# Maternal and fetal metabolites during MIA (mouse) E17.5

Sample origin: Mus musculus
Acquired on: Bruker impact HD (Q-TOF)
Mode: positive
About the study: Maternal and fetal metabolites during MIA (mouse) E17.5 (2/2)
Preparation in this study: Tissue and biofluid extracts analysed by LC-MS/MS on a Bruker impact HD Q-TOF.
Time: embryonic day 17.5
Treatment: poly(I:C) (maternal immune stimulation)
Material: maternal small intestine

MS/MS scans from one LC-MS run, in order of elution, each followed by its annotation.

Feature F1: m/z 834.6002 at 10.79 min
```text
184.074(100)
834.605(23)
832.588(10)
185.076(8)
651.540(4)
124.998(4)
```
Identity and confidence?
Fragments are those of a phosphatidylcholine. Mass fits PC 40:6, C48H84NO8P, as [M+H]+. Sum composition; the individual chains are not resolved.
Peak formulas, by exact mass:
  184.074 C5H15NO4P+
  834.605 C48H85NO8P+ (precursor)

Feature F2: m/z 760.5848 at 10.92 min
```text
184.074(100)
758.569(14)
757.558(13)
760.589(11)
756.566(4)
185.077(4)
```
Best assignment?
PC 34:1, C42H82NO8P, [M+H]+; phosphatidylcholine by its class-specific fragments.
Peak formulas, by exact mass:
  184.074 C5H15NO4P+
  760.589 C42H83NO8P+ (precursor)

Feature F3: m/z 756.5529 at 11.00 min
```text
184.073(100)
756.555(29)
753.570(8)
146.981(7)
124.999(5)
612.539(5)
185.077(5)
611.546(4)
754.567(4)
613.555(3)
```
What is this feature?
C42H79NO8P+; most likely C42H78NO8P as [M+H]+. No structure assigned. Likely class: Glycerophospholipids.
Peak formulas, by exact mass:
  124.999 C2H6O4P+
  184.073 C5H15NO4P+
  756.555 C42H79NO8P+ (precursor)

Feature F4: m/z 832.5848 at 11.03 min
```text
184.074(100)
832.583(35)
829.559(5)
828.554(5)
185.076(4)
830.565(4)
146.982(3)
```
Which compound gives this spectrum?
C48H83NO8P+; most likely C48H82NO8P as [M+H]+. No structure assigned. Likely class: Glycerophospholipids.
Peak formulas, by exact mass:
  184.074 C5H15NO4P+
  832.583 C48H83NO8P+ (precursor)

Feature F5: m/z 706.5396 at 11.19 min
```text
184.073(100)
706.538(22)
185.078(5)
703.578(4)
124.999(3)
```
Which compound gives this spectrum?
Lipid: PC 30:0 (C38H76NO8P, [M+H]+).
Peak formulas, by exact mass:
  184.073 C5H15NO4P+
  706.538 C38H77NO8P+ (precursor)

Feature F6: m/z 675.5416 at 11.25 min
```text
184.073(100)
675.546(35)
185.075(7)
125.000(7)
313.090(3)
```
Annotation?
Level 3: SM 32:1;O2 | C37H75N2O6P | [M+H]+.
Peak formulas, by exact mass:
  125.000 C2H6O4P+
  184.073 C5H15NO4P+
  675.546 C37H76N2O6P+ (precursor)

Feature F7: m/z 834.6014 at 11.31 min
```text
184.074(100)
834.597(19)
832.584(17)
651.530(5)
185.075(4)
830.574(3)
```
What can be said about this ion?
[M+H]+ of PC 40:6, C48H84NO8P.
Peak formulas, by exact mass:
  184.074 C5H15NO4P+
  834.597 C48H85NO8P+ (precursor)

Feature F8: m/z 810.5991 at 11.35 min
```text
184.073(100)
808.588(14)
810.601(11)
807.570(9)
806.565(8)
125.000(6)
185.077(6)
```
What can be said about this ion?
[M+H]+ of PC 38:4, C46H84NO8P (rule-based lipid annotation). Sum composition; the individual chains are not resolved.
Peak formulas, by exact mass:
  125.000 C2H6O4P+
  184.073 C5H15NO4P+
  810.601 C46H85NO8P+ (precursor)

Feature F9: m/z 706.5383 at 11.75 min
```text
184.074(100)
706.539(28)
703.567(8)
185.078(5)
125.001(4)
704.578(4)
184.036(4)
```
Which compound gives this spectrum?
Lipid: PC 30:0 (C38H76NO8P, [M+H]+).
Peak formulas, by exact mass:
  125.001 C2H6O4P+
  184.074 C5H15NO4P+
  706.539 C38H77NO8P+ (precursor)

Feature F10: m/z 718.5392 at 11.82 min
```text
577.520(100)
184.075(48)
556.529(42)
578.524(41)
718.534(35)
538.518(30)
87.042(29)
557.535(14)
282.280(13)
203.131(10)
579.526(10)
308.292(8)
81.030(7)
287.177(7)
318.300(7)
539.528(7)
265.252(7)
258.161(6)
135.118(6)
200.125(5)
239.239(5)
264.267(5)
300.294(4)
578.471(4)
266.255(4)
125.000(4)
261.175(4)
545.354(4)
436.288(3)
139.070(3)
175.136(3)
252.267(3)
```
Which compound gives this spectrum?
The ion is C39H77NO8P+.
Peak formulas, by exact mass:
  125.000 C2H6O4P+
  184.075 C12H10NO+
  203.131 C13H17NO+•
  265.252 C18H33O+
  282.280 C18H36NO+
  287.177 C15H28O3P+
  318.300 C18H40NO3+
  538.518 C34H68NO3+
  556.529 C34H70NO4+
  577.520 C37H69O4+
  718.534 C39H77NO8P+ (precursor)

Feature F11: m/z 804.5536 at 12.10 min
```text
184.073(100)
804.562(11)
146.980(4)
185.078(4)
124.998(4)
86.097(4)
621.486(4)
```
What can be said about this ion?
[M+H]+ of PC 38:7, C46H78NO8P.
Peak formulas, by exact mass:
  184.073 C5H15NO4P+
  804.562 C46H79NO8P+ (precursor)

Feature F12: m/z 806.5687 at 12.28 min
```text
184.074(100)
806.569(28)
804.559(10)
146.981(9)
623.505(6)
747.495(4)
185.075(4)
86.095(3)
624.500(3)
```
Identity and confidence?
C46H81NO8P+; most likely C46H80NO8P as [M+H]+. No structure assigned. Likely class: Glycerophospholipids.
Peak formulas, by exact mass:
  184.074 C5H15NO4P+
  623.505 C41H67O4+
  747.495 C43H72O8P+ loss of C3H9N
  806.569 C46H81NO8P+ (precursor)

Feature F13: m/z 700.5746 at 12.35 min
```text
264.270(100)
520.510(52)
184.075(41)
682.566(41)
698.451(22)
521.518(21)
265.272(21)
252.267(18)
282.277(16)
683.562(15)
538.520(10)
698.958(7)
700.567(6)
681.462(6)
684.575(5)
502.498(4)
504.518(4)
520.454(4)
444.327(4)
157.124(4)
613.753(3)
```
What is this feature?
HexCer 18:1;O2/16:0, C40H77NO8, [M+H]+; hexosylceramide by its class-specific fragments.
Peak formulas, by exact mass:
  264.270 C18H34N+
  502.498 C34H64NO+
  520.510 C34H66NO2+
  538.520 C34H68NO3+
  700.567 C40H78NO8+ (precursor)

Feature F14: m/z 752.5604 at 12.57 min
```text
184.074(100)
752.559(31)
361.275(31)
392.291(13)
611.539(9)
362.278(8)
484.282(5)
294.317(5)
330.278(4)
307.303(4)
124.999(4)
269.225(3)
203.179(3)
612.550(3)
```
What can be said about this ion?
The ion is C43H79NO7P+. Likely class: Glycerophospholipids.
Peak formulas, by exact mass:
  184.074 C5H15NO4P+
  330.278 C22H36NO+
  361.275 C23H37O3+
  392.291 C20H43NO4P+
  484.282 C25H43NO6P+
  611.539 C41H71O3+
  752.559 C43H79NO7P+ (precursor)

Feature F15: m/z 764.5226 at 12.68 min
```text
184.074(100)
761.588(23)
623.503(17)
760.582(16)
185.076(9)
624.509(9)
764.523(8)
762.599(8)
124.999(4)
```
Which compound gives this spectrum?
The ion is C43H75NO8P+. Likely class: Glycerophospholipids.
Peak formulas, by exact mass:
  124.999 C2H6O4P+
  184.074 C5H15NO4P+
  623.503 C41H67O4+
  764.523 C43H75NO8P+ (precursor)

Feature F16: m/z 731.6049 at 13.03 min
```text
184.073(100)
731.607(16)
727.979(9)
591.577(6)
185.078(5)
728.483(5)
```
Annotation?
sphingomyelin; SM 36:1;O2; C41H83N2O6P; [M+H]+.
Peak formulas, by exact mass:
  184.073 C5H15NO4P+
  731.607 C41H84N2O6P+ (precursor)

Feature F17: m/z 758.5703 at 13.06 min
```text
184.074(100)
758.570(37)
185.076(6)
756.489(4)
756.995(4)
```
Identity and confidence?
Lipid: PC 34:2 (C42H80NO8P, [M+H]+).
Peak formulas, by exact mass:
  184.074 C5H15NO4P+
  758.570 C42H81NO8P+ (precursor)

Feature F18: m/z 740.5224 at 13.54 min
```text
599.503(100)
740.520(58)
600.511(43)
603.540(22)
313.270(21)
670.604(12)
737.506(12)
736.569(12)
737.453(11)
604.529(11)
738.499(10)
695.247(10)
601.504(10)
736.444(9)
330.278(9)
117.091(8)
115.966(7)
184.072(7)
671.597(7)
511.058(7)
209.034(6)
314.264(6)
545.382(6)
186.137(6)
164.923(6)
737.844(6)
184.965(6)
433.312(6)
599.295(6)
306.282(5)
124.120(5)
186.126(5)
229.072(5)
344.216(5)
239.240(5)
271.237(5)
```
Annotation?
The ion is C41H75NO8P+. Likely class: Glycerophospholipids.
Peak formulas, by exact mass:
  117.091 C6H13O2+
  599.503 C39H67O4+
  600.511 C35H71NO4P+
  604.529 C38H70NO4+
  740.520 C41H75NO8P+ (precursor)
